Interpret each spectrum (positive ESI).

dict(id=1, charge="1+", precMz=246.1448, peaks=[(229.118, 33, "C10H17N2O4+ (NH3 lost)"), (224.927, 13), (212.092, 51), (201.124, 32, "C9H17N2O3+ (CH3NO lost)"), (200.140, 15, "C9H18N3O2+ (CH2O2 lost)"), (187.108, 41, "C8H15N2O3+ (C2H5NO lost)"), (166.086, 53, "C9H12NO2+ (CH8N2O2 lost)"), (141.103, 50, "C7H13N2O+"), (132.102, 46, "C6H14NO2+"), (128.008, 11), (126.012, 48), (116.071, 100, "C5H10NO2+"), (110.024, 15, "C5H4NO2+"), (104.053, 67), (88.039, 32, "C3H6NO2+"), (87.055, 32, "C3H7N2O+"), (86.096, 47, "C5H12N+"), (70.065, 15, "C4H8N+"), (70.029, 32, "C3H4NO+"), (69.070, 14, "C5H9+"), (60.045, 10, "C2H6NO+"), (56.050, 27, "C3H6N+")])
Assignment: C10H20N3O4+; most likely C10H19N3O4 as [M+H]+. No structure assigned. Eluted at 0.6 min.
Candidates for C10H19N3O4 [M+H]+, with the chance of each: Asparaginyl-Isoleucine, CCC(C)C(NC(=O)C(N)CC(N)=O)C(=O)O 0.07; Asn-Leu, CC(C)CC(NC(=O)C(N)CC(N)=O)C(=O)O 0.05; something else 0.88

dict(id=2, charge="1+", precMz=203.1393, peaks=[(169.086, 12), (163.940, 9), (162.008, 6), (157.133, 10, "C8H17N2O+ (CH2O2 lost)"), (144.066, 7, "C6H10NO3+ (C3H9N lost)"), (138.055, 11), (133.975, 8), (133.106, 7), (132.102, 69, "C6H14NO2+ (C3H5NO lost)"), (130.142, 4), (129.139, 35, "C7H17N2+ (C2H2O3 lost)"), (128.951, 13), (126.055, 9, "C6H8NO2+ (C3H11NO lost)"), (112.112, 23, "C7H14N+ (C2H5NO3 lost)"), (109.065, 13, "C7H9O+ (C2H10N2O2 lost)"), (105.935, 7), (90.977, 13), (87.100, 6), (86.096, 100, "C5H12N+"), (85.029, 8, "C4H5O2+"), (84.960, 8), (84.044, 5, "C4H6NO+")])
Assignment: C9H19N2O3+; most likely C9H18N2O3 as [M+H]+. No structure assigned. Likely class: Carboxylic acids and derivatives. Eluted at 0.7 min.
Candidates for C9H18N2O3 [M+H]+, with the chance of each: Ala-Ile, CCC(C)C(NC(=O)C(C)N)C(=O)O 0.19; Ala-Leu, CC(C)CC(NC(=O)C(C)N)C(=O)O 0.13; something else 0.68

dict(id=3, charge="1+", precMz=279.1340, peaks=[(279.134, 17, "precursor"), (262.108, 4, "C14H16NO4+ (NH3 lost)"), (149.023, 3), (147.044, 2, "C9H7O2+"), (137.079, 7), (136.076, 100, "C8H10NO+ tyrosine immonium"), (132.066, 21, "C5H10NO3+"), (120.081, 19, "C8H10N+ phenylalanine immonium"), (119.049, 4, "C8H7O+"), (117.074, 7), (116.071, 94, "C5H10NO2+ (piece *N1CCCC1C(=O)O)"), (114.055, 4, "C5H8NO2+ (piece *N1CCCC1C(=O)O)"), (91.054, 3, "C7H7+ benzyl/tropylium"), (80.948, 4), (70.065, 12, "C4H8N+ pyrrolinium (proline/pyrrolidine immonium)")])
Assignment: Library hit: tyrosyl-proline; C14H18N2O4; [M+H]+; NC(Cc1ccc(O)cc1)C(=O)N1CCCC1C(=O)O. Eluted at 0.8 min.

dict(id=4, charge="1+", precMz=205.0973, peaks=[(205.097, 2, "precursor"), (189.074, 12), (188.071, 100, "C11H10NO2+ (NH3 lost)"), (170.060, 4, "C11H8NO+ (H2O + NH3 lost)"), (163.940, 5), (159.092, 8, "C10H11N2+ (CH2O2 lost)"), (147.064, 7), (146.060, 78, "C9H8NO+ (C2H5NO lost)"), (145.084, 2), (144.081, 13, "C10H10N+ (CH3NO2 lost)"), (132.081, 5, "C9H10N+ (C2H3NO2 lost)"), (128.951, 3), (118.065, 8, "C8H8N+ (C3H5NO2 lost)"), (90.977, 4)])
Assignment: C11H12N2O2, seen as [M+H]+. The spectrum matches Tryptophan, NC(Cc1c[nH]c2ccccc12)C(=O)O (MSI level 2). Ambiguous: O=C(O)CNCc1c[nH]c2ccccc12 fits too. Eluted at 1.3 min.

dict(id=5, charge="1+", precMz=243.1340, peaks=[(243.134, 11, "precursor"), (225.123, 3, "C11H17N2O3+ (H2O lost)"), (198.133, 5), (197.129, 54, "C10H17N2O2+ (CH2O2 lost)"), (141.066, 8), (133.106, 4), (132.102, 61, "C6H14NO2+"), (130.086, 5, "C6H12NO2+"), (130.050, 3), (129.066, 9, "C5H9N2O2+"), (126.128, 2), (87.100, 4), (86.096, 100, "C5H12N+"), (85.048, 4), (84.044, 64, "C4H6NO+")])
Assignment: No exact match. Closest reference: Pyroglutamylvaline, CC(C)C(NC(=O)C1CCC(=O)N1)C(=O)O ([M+H]+ 229.1183), shifted by +14.0157 (+CH2). That gives C11H18N2O4 ([M+H]+). Most simply one more CH2 (methylated form or homolog), position undetermined. Treat the relationship as a lead only. Eluted at 2.4 min.

dict(id=6, charge="1+", precMz=188.1284, peaks=[(188.128, 7, "precursor"), (171.138, 13), (171.121, 9), (170.118, 75, "C9H16NO2+ (H2O lost)"), (166.981, 9), (164.983, 21), (156.102, 39, "C8H14NO2+ (CH4O lost)"), (153.091, 21, "C9H13O2+ (H2O + NH3 lost)"), (140.107, 10, "C8H14NO+ (CH4O2 lost)"), (139.095, 10), (138.092, 100, "C8H12NO+ (CH6O2 lost)"), (125.096, 29, "C8H13O+ (CH5NO2 lost)"), (121.966, 26), (111.081, 34, "C7H11O+ (C2H7NO2 lost)"), (110.096, 39, "C7H12N+ (C2H6O3 lost)"), (110.060, 7, "C6H8NO+ (C3H10O2 lost)"), (93.070, 11, "C7H9+ (C2H9NO3 lost)"), (88.953, 12), (85.065, 7, "C5H9O+"), (83.086, 11, "C6H11+"), (81.070, 7, "C6H9+"), (71.049, 26, "C4H7O+")])
Assignment: C9H18NO3+; most likely C9H17NO3 as [M+H]+. No structure assigned. Eluted at 2.5 min.

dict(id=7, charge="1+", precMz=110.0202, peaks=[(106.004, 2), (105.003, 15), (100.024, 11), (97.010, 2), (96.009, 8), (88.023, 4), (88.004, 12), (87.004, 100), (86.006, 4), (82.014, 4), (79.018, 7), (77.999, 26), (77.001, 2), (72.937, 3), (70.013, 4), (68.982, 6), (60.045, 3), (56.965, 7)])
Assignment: No confident match or formula. Eluted at 3.0 min.

dict(id=8, charge="1+", precMz=315.1341, peaks=[(315.134, 30, "precursor"), (298.127, 14), (297.123, 66, "C17H17N2O3+ (H2O lost)"), (288.143, 8), (287.139, 50, "C16H19N2O3+ (CO lost)"), (270.132, 12), (269.128, 56, "C16H17N2O2+ (CH2O2 lost)"), (256.116, 18), (255.113, 100, "C15H15N2O2+ (C2H4O2 lost)"), (253.134, 10, "C16H17N2O+ (CH2O3 lost)"), (243.113, 16, "C14H15N2O2+ (C3H4O2 lost)"), (241.133, 6, "C15H17N2O+ (C2H2O3 lost)"), (241.093, 8), (240.089, 62, "C14H12N2O2+•"), (228.121, 22), (227.118, 92, "C14H15N2O+ (C3H4O3 lost)"), (152.071, 9, "C8H10NO2+"), (134.060, 7, "C8H8NO+"), (90.977, 26), (85.065, 6, "C5H9O+"), (81.070, 7, "C6H9+"), (64.978, 7)])
Assignment: C17H19N2O4+; most likely C17H18N2O4 as [M+H]+. No structure assigned. Eluted at 3.8 min.

dict(id=9, charge="1+", precMz=241.2273, peaks=[(241.227, 100, "precursor"), (225.776, 5), (224.201, 6, "C14H26NO+ (NH3 lost)"), (198.222, 13, "C13H28N+ (HNCO lost)"), (177.979, 6), (159.969, 19), (144.045, 5), (131.974, 11), (125.133, 5, "C9H17+"), (115.979, 6), (106.951, 9), (100.022, 8), (97.101, 13, "C7H13+"), (95.085, 5, "C7H11+"), (90.977, 6), (88.076, 5, "C4H10NO+"), (83.086, 20, "C6H11+"), (73.040, 84, "C2H5N2O+"), (69.070, 24, "C5H9+"), (61.040, 14), (57.070, 6, "C4H9+"), (55.055, 7, "C4H7+")])
Assignment: Best ion formula, uncertain: C14H29N2O+. Eluted at 4.3 min.

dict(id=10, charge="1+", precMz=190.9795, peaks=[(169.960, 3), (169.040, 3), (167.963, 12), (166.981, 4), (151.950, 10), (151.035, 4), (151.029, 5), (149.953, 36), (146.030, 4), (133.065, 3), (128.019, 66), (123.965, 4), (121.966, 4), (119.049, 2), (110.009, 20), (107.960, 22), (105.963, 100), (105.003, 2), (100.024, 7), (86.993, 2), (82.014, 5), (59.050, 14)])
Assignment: No annotation. Eluted at 4.5 min.

dict(id=11, charge="1+", precMz=570.4580, peaks=[(371.227, 14, "C16H35O9+"), (221.138, 2), (177.112, 12, "C8H17O4+"), (134.089, 2), (133.086, 58, "C6H13O3+"), (90.063, 4), (89.060, 100, "C4H9O2+"), (87.044, 5, "C4H7O2+")])
Assignment: C29H64NO9+; most likely C29H60O9 as [M+NH4]+. No structure assigned. Eluted at 6.2 min.
Candidates for C29H60O9 [M+NH4]+, with the chance of each: CCCCCCCCCCCC(C)OCCOCCOCCOCCOCCOCCOCCOCCO 0.26; CCCCCCCCCCCCCOCCOCCOCCOCCOCCOCCOCCOCCO 0.14; CCCCCCCCCCC(CC)OCCOCCOCCOCCOCCOCCOCCOCCO (in silico) 0.04; CCCCCCC(CCCCCC)OCCOCCOCCOCCOCCOCCOCCOCCO (in silico) 0.03; something else 0.53

dict(id=12, charge="1+", precMz=350.3260, peaks=[(289.763, 4), (244.299, 4), (193.911, 3), (152.100, 9), (151.097, 100, "C6H15O4+"), (137.820, 3), (133.086, 15), (123.117, 4), (109.101, 9, "C8H13+"), (95.086, 4, "C7H11+"), (90.977, 19), (89.060, 97), (83.086, 3), (71.086, 8, "C5H11+"), (57.070, 9, "C4H9+")])
Assignment: C19H44NO4+; most likely C19H40O4 as [M+NH4]+. No structure assigned. Eluted at 6.3 min.
Candidates for C19H40O4 [M+NH4]+, with the chance of each: 2-[2-(2-tridecoxyethoxy)ethoxy]ethanol, CCCCCCCCCCCCCOCCOCCOCCO 0.50; 2-[2-(2-tridecan-2-yloxyethoxy)ethoxy]ethanol, CCCCCCCCCCCC(C)OCCOCCOCCO 0.09; something else 0.41

dict(id=13, charge="1+", precMz=526.4324, peaks=[(328.205, 9), (327.202, 28, "C14H31O8+"), (177.112, 9), (133.086, 66), (117.024, 4), (107.967, 4), (94.955, 4), (90.977, 5), (90.063, 5), (89.060, 100), (82.960, 4)])
Assignment: C27H60NO8+; most likely C27H56O8 as [M+NH4]+. No structure assigned. Eluted at 6.4 min.
Candidates for C27H56O8 [M+NH4]+, with the chance of each: CCCCCCCCCCCCCOCCOCCOCCOCCOCCOCCOCCO 0.19; CCCCCCCCCCCC(C)OCCOCCOCCOCCOCCOCCOCCO (in silico) 0.10; something else 0.71

dict(id=14, charge="1+", precMz=438.3788, peaks=[(271.753, 2), (240.152, 9), (239.149, 68, "C10H23O6+"), (226.952, 2), (195.123, 7, "C8H19O5+"), (177.112, 7), (158.964, 4), (151.097, 8, "C6H15O4+"), (133.086, 73), (90.977, 16), (90.063, 5), (89.060, 100), (71.086, 2), (57.070, 3)])
Assignment: C23H52NO6+; most likely C23H48O6 as [M+NH4]+. No structure assigned. Eluted at 6.4 min.
Candidates for C23H48O6 [M+NH4]+, with the chance of each: 2-[2-[2-[2-(2-tridecoxyethoxy)ethoxy]ethoxy]ethoxy]ethanol, CCCCCCCCCCCCCOCCOCCOCCOCCOCCO 0.13; CCCCCCCCCCCC(C)OCCOCCOCCOCCOCCO (in silico) 0.08; CCCCCCCC(CCCCC)OCCOCCOCCOCCOCCO 0.03; something else 0.76

dict(id=15, charge="1+", precMz=394.3524, peaks=[(249.855, 3), (245.152, 3), (207.921, 3), (196.127, 9), (195.123, 100, "C8H19O5+"), (177.112, 7), (151.096, 6, "C6H15O4+"), (133.086, 47), (118.917, 4), (107.070, 7, "C4H11O3+"), (91.891, 6), (89.060, 93), (86.067, 3), (71.086, 4, "C5H11+"), (57.070, 6, "C4H9+"), (52.053, 2)])
Assignment: C21H48NO5+; most likely C21H44O5 as [M+NH4]+. No structure assigned. Eluted at 6.6 min.
Candidates for C21H44O5 [M+NH4]+, with the chance of each: 2-[2-[2-(2-tridecoxyethoxy)ethoxy]ethoxy]ethanol, CCCCCCCCCCCCCOCCOCCOCCOCCO 0.13; 2-[2-[2-(2-tridecan-7-yloxyethoxy)ethoxy]ethoxy]ethanol, CCCCCCC(CCCCCC)OCCOCCOCCOCCO 0.06; CCCCCCCCCCCC(C)OCCOCCOCCOCCO (in silico) 0.04; something else 0.77

dict(id=16, charge="1+", precMz=482.4054, peaks=[(444.540, 4), (341.017, 4), (284.179, 6), (283.175, 43, "C12H27O7+"), (258.244, 4), (241.236, 6), (240.232, 86, "C15H30NO+"), (226.180, 6, "C13H24NO2+"), (195.123, 5, "C8H19O5+"), (177.112, 10), (133.086, 60), (100.917, 4), (93.953, 3), (91.892, 7), (91.889, 4), (90.977, 8), (89.060, 100), (75.044, 3)])
Assignment: Ion formula C25H56NO7+; adduct and structure open. Eluted at 6.6 min.

dict(id=17, charge="1+", precMz=128.1183, peaks=[(128.119, 14, "precursor"), (112.967, 4), (112.095, 8), (111.092, 100, "C6H11N2+ (NH3 lost)"), (111.055, 4), (89.008, 4), (88.076, 7), (87.092, 4, "C4H11N2+ (C2H3N lost)"), (86.096, 3), (86.071, 3), (86.060, 12), (86.006, 13), (85.076, 31, "C4H9N2+ (C2H5N lost)"), (84.081, 5, "C5H10N+ (CH4N2 lost)"), (83.060, 9, "C4H7N2+ (C2H7N lost)"), (77.001, 5), (70.065, 47, "C4H8N+ (C2H6N2 lost)"), (68.050, 3), (60.045, 16), (59.061, 22, "C2H7N2+ (C4H7N lost)"), (58.066, 7, "C3H8N+ (C3H6N2 lost)"), (56.050, 3)])
Assignment: Ion formula C6H14N3+; adduct and structure open. Eluted at 6.7 min.
Candidates for C6H13N3 [M+H]+, with the chance of each: 2-(2-methyl-4,5-dihydroimidazol-1-yl)ethanamine, CC1=NCCN1CCN 0.10; something else 0.90

dict(id=18, charge="1+", precMz=350.3264, peaks=[(305.939, 5), (237.767, 4), (184.889, 5), (151.097, 100, "C6H15O4+"), (133.086, 15), (132.163, 4), (107.070, 5, "C4H11O3+"), (90.977, 31), (90.063, 5), (89.060, 73), (76.090, 4), (70.040, 4), (57.070, 4, "C4H9+")])
Assignment: C19H44NO4+; most likely C19H40O4 as [M+NH4]+. No structure assigned. Eluted at 6.8 min.
Candidates for C19H40O4 [M+NH4]+, with the chance of each: 2-[2-(2-tridecoxyethoxy)ethoxy]ethanol, CCCCCCCCCCCCCOCCOCCOCCO 0.50; 2-[2-(2-tridecan-2-yloxyethoxy)ethoxy]ethanol, CCCCCCCCCCCC(C)OCCOCCOCCO 0.09; something else 0.41

dict(id=19, charge="1+", precMz=128.1184, peaks=[(128.118, 13, "precursor"), (112.967, 2), (112.095, 7), (111.968, 2), (111.092, 100, "C6H11N2+ (NH3 lost)"), (100.087, 3), (88.076, 4), (87.092, 3), (87.055, 2), (86.060, 9), (86.006, 3), (85.076, 37, "C4H9N2+ (C2H5N lost)"), (84.081, 3), (83.060, 8, "C4H7N2+ (C2H7N lost)"), (82.065, 3), (71.069, 2), (71.049, 3), (70.065, 43, "C4H8N+ (C2H6N2 lost)"), (68.050, 3), (60.045, 18), (59.061, 27, "C2H7N2+ (C4H7N lost)"), (58.066, 6, "C3H8N+ (C3H6N2 lost)")])
Assignment: Ion formula C6H14N3+; adduct and structure open. Eluted at 6.9 min.
Candidates for C6H13N3 [M+H]+, with the chance of each: 2-(2-methyl-4,5-dihydroimidazol-1-yl)ethanamine, CC1=NCCN1CCN 0.10; something else 0.90

dict(id=20, charge="1+", precMz=394.3525, peaks=[(394.347, 5), (280.835, 4), (239.034, 4), (202.100, 4), (196.126, 10), (195.123, 100, "C8H19O5+"), (185.889, 5), (184.889, 5), (177.112, 11), (158.964, 11), (151.097, 6, "C6H15O4+"), (149.150, 4), (133.086, 47), (111.096, 4), (107.070, 10, "C4H11O3+"), (97.957, 4), (90.977, 33), (89.060, 80), (82.945, 3), (57.070, 4)])
Assignment: C21H48NO5+; most likely C21H44O5 as [M+NH4]+. No structure assigned. Eluted at 7.0 min.
Candidates for C21H44O5 [M+NH4]+, with the chance of each: 2-[2-[2-(2-tridecoxyethoxy)ethoxy]ethoxy]ethanol, CCCCCCCCCCCCCOCCOCCOCCOCCO 0.13; 2-[2-[2-(2-tridecan-7-yloxyethoxy)ethoxy]ethoxy]ethanol, CCCCCCC(CCCCCC)OCCOCCOCCOCCO 0.06; CCCCCCCCCCCC(C)OCCOCCOCCOCCO (in silico) 0.04; something else 0.77

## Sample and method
Species named by the depositors: Homo sapiens
Mass spectrometer: Q Exactive
Study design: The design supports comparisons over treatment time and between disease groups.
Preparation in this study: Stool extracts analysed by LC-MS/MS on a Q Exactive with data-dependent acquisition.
Time: week 2
Clinical group: inflammatory bowel disease
Study: Untargeted Metabolomics Samples UCSD
Repository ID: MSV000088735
